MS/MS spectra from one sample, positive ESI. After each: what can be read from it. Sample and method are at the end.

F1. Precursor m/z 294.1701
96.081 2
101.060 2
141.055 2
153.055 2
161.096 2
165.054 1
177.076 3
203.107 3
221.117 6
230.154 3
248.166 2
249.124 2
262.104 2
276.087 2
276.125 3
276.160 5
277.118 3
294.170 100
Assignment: The ion is C16H24NO4+. It comes off at 2.6 min.
Peak assignments: m/z 96.081 C6H10N+ | m/z 101.060 C5H9O2+ | m/z 141.055 C7H9O3+ | m/z 153.055 C8H9O3+ | m/z 161.096 C11H13O+ | m/z 165.054 C9H9O3+ | m/z 203.107 C13H15O2+ (loss of C3H9NO2) | m/z 221.117 C13H17O3+ (loss of C3H7NO) | m/z 230.154 C15H20NO+ (loss of CH2O2 + H2O) | m/z 248.166 C15H22NO2+ (loss of CH2O2) | m/z 276.160 C16H22NO3+ (loss of H2O) | m/z 294.170 C16H24NO4+ precursor

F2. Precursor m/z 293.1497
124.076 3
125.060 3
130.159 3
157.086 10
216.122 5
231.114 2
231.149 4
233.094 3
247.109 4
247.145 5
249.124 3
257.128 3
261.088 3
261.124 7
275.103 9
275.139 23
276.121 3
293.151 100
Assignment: The ion is C15H21N2O4+. It comes off at 2.5 min.
Peak assignments: m/z 124.076 C7H10NO+ | m/z 125.060 C7H9O2+ | m/z 157.086 C8H13O3+ | m/z 216.122 C10H18NO4+ (loss of C5H3N) | m/z 231.114 C13H15N2O2+ (loss of C2H6O2) | m/z 231.149 C14H19N2O+ (loss of CH2O3) | m/z 247.109 C13H15N2O3+ (loss of C2H6O) | m/z 247.145 C14H19N2O2+ (loss of CH2O2) | m/z 249.124 C13H17N2O3+ (loss of C2H4O) | m/z 257.128 C15H17N2O2+ (loss of 2 H2O) | m/z 261.124 C14H17N2O3+ (loss of CH4O) | m/z 275.139 C15H19N2O3+ (loss of H2O) | m/z 293.151 C15H21N2O4+ precursor

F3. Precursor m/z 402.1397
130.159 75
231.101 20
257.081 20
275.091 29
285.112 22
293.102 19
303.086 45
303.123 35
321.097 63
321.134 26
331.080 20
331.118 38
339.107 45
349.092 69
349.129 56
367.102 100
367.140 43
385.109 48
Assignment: Likely formula C17H20O10 ([M+NH4]+, ion C17H24NO10+). It comes off at 2.5 min.
Peak assignments: m/z 231.101 C14H15O3+ | m/z 257.081 C15H13O4+ | m/z 275.091 C15H15O5+ | m/z 293.102 C15H17O6+ | m/z 303.086 C16H15O6+ (loss of CH9NO4) | m/z 321.097 C16H17O7+ (loss of CH7NO3) | m/z 339.107 C16H19O8+ (loss of CH5NO2) | m/z 349.092 C17H17O8+ (loss of 2 H2O + NH3) | m/z 367.102 C17H19O9+ (loss of H2O + NH3)

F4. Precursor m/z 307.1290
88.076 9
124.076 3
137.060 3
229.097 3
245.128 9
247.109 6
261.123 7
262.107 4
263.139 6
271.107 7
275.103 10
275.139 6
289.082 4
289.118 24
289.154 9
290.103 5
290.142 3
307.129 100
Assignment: The ion is C15H19N2O5+. It comes off at 2.5 min.
Peak assignments: m/z 88.076 C4H10NO+ | m/z 124.076 C7H10NO+ | m/z 137.060 C8H9O2+ | m/z 229.097 C13H13N2O2+ (loss of C2H6O3) | m/z 245.128 C14H17N2O2+ (loss of CH2O3) | m/z 247.109 C13H15N2O3+ (loss of C2H4O2) | m/z 261.123 C14H17N2O3+ (loss of CH2O2) | m/z 262.107 C14H16NO4+ (loss of CH3NO) | m/z 263.139 C14H19N2O3+ (loss of CO2) | m/z 271.107 C15H15N2O3+ (loss of 2 H2O) | m/z 275.103 C14H15N2O4+ (loss of CH4O) | m/z 289.118 C15H17N2O4+ (loss of H2O) | m/z 290.103 C15H16NO5+ (loss of NH3) | m/z 307.129 C15H19N2O5+ precursor

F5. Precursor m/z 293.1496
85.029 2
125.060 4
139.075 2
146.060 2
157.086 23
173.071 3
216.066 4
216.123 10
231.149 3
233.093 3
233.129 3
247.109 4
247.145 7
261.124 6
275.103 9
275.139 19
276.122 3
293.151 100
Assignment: The ion is C15H21N2O4+. It comes off at 2.6 min.
Peak assignments: m/z 85.029 C4H5O2+ | m/z 125.060 C7H9O2+ | m/z 139.075 C8H11O2+ | m/z 146.060 C9H8NO+ | m/z 157.086 C8H13O3+ | m/z 173.071 C10H9N2O+ | m/z 216.066 C12H10NO3+ (loss of C3H11NO) | m/z 216.123 C10H18NO4+ (loss of C5H3N) | m/z 231.149 C14H19N2O+ (loss of CH2O3) | m/z 233.129 C13H17N2O2+ (loss of C2H4O2) | m/z 247.145 C14H19N2O2+ (loss of CH2O2) | m/z 261.124 C14H17N2O3+ (loss of CH4O) | m/z 275.139 C15H19N2O3+ (loss of H2O) | m/z 293.151 C15H21N2O4+ precursor

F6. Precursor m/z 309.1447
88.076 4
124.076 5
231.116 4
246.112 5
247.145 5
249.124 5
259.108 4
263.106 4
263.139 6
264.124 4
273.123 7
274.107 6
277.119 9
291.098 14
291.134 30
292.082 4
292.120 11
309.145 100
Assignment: The ion is C15H21N2O5+. It comes off at 2.5 min.
Peak assignments: m/z 88.076 C4H10NO+ | m/z 124.076 C7H10NO+ | m/z 246.112 C14H16NO3+ (loss of CH5NO2) | m/z 247.145 C14H19N2O2+ (loss of CH2O3) | m/z 249.124 C13H17N2O3+ (loss of C2H4O2) | m/z 259.108 C14H15N2O3+ (loss of CH6O2) | m/z 263.139 C14H19N2O3+ (loss of CH2O2) | m/z 264.124 C14H18NO4+ (loss of CH3NO) | m/z 273.123 C15H17N2O3+ (loss of 2 H2O) | m/z 274.107 C15H16NO4+ (loss of H2O + NH3) | m/z 277.119 C14H17N2O4+ (loss of CH4O) | m/z 291.134 C15H19N2O4+ (loss of H2O) | m/z 309.145 C15H21N2O5+ precursor

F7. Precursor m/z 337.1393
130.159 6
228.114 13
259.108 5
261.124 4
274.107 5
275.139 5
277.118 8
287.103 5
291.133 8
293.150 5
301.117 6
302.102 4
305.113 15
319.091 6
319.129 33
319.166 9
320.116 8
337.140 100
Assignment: The ion is C16H21N2O6+. It comes off at 2.6 min.
Peak assignments: m/z 228.114 C15H16O2+• | m/z 259.108 C14H15N2O3+ (loss of C2H6O3) | m/z 261.124 C14H17N2O3+ (loss of C2H4O3) | m/z 274.107 C15H16NO4+ (loss of CH5NO2) | m/z 275.139 C15H19N2O3+ (loss of CH2O3) | m/z 277.118 C14H17N2O4+ (loss of C2H4O2) | m/z 287.103 C15H15N2O4+ (loss of CH6O2) | m/z 291.133 C15H19N2O4+ (loss of CH2O2) | m/z 293.150 C15H21N2O4+ (loss of CO2) | m/z 302.102 C16H16NO5+ (loss of H2O + NH3) | m/z 305.113 C15H17N2O5+ (loss of CH4O) | m/z 319.129 C16H19N2O5+ (loss of H2O) | m/z 337.140 C16H21N2O6+ precursor

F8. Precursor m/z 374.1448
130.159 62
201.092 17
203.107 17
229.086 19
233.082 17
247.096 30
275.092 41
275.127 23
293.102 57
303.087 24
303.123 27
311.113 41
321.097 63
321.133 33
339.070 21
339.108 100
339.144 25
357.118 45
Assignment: The ion is C16H24NO9+. It comes off at 2.6 min.
Peak assignments: m/z 201.092 C13H13O2+ | m/z 203.107 C13H15O2+ | m/z 229.086 C14H13O3+ | m/z 233.082 C13H13O4+ | m/z 247.096 C14H15O4+ | m/z 275.092 C15H15O5+ (loss of CH9NO4) | m/z 293.102 C15H17O6+ (loss of CH7NO3) | m/z 303.087 C16H15O6+ (loss of H9NO3) | m/z 311.113 C15H19O7+ (loss of CH5NO2) | m/z 321.097 C16H17O7+ (loss of 2 H2O + NH3) | m/z 339.108 C16H19O8+ (loss of H2O + NH3) | m/z 357.118 C16H21O9+ (loss of NH3)

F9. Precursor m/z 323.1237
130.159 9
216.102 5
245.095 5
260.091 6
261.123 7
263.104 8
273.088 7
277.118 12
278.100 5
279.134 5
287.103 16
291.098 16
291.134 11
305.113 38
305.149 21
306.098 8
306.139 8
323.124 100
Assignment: The ion is C15H19N2O6+. It comes off at 2.5 min.
Peak assignments: m/z 216.102 C13H14NO2+ | m/z 261.123 C14H17N2O3+ (loss of CH2O3) | m/z 263.104 C13H15N2O4+ (loss of C2H4O2) | m/z 273.088 C14H13N2O4+ (loss of CH6O2) | m/z 277.118 C14H17N2O4+ (loss of CH2O2) | m/z 279.134 C14H19N2O4+ (loss of CO2) | m/z 287.103 C15H15N2O4+ (loss of 2 H2O) | m/z 291.098 C14H15N2O5+ (loss of CH4O) | m/z 305.113 C15H17N2O5+ (loss of H2O) | m/z 306.098 C15H16NO6+ (loss of NH3) | m/z 323.124 C15H19N2O6+ precursor

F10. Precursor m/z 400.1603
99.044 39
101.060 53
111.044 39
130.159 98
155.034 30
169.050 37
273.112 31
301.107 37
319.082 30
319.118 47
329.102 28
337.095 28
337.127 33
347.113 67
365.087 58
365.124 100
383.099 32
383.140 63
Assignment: The ion is C18H26NO9+. It comes off at 2.6 min.
Peak assignments: m/z 99.044 C5H7O2+ | m/z 101.060 C5H9O2+ | m/z 111.044 C6H7O2+ | m/z 155.034 C7H7O4+ | m/z 169.050 C8H9O4+ | m/z 273.112 C16H17O4+ | m/z 301.107 C17H17O5+ (loss of CH9NO4) | m/z 319.082 C16H15O7+ (loss of C2H11NO2) | m/z 319.118 C17H19O6+ (loss of CH7NO3) | m/z 329.102 C18H17O6+ (loss of H9NO3) | m/z 337.127 C17H21O7+ (loss of CH5NO2) | m/z 347.113 C18H19O7+ (loss of 2 H2O + NH3) | m/z 365.124 C18H21O8+ (loss of H2O + NH3)

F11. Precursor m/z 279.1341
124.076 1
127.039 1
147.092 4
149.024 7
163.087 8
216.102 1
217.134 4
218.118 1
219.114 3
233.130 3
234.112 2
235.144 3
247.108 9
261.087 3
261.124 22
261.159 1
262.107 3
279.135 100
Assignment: The ion is C14H19N2O4+. It comes off at 2.6 min.
Peak assignments: m/z 124.076 C7H10NO+ | m/z 127.039 C6H7O3+ | m/z 147.092 C9H11N2+ | m/z 149.024 C8H5O3+ | m/z 163.087 C9H11N2O+ | m/z 216.102 C13H14NO2+ (loss of CH5NO2) | m/z 217.134 C13H17N2O+ (loss of CH2O3) | m/z 218.118 C13H16NO2+ (loss of CH3NO2) | m/z 219.114 C12H15N2O2+ (loss of C2H4O2) | m/z 233.130 C13H17N2O2+ (loss of CH2O2) | m/z 235.144 C13H19N2O2+ (loss of CO2) | m/z 247.108 C13H15N2O3+ (loss of CH4O) | m/z 261.124 C14H17N2O3+ (loss of H2O) | m/z 262.107 C14H16NO4+ (loss of NH3) | m/z 279.135 C14H19N2O4+ precursor

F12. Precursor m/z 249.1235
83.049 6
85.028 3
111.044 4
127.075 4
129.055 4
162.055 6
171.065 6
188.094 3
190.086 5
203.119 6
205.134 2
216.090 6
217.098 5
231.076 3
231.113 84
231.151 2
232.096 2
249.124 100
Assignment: The ion is C13H17N2O3+. It comes off at 2.6 min.
Peak assignments: m/z 83.049 C5H7O+ | m/z 85.028 C4H5O2+ | m/z 111.044 C6H7O2+ | m/z 127.075 C7H11O2+ | m/z 129.055 C6H9O3+ | m/z 162.055 C9H8NO2+ (loss of C4H9NO) | m/z 190.086 C11H12NO2+ (loss of C2H5NO) | m/z 203.119 C12H15N2O+ (loss of CH2O2) | m/z 217.098 C12H13N2O2+ (loss of CH4O) | m/z 231.113 C13H15N2O2+ (loss of H2O) | m/z 249.124 C13H17N2O3+ precursor

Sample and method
Source given for the study: Ocean Environmental Samples
Acquired on: Q Exactive
Sample metadata: method: Q Exactive LC-MS
Data set: 220420 PlumesBlooms EnvMetabOrbi
Keywords: Ocean
Repository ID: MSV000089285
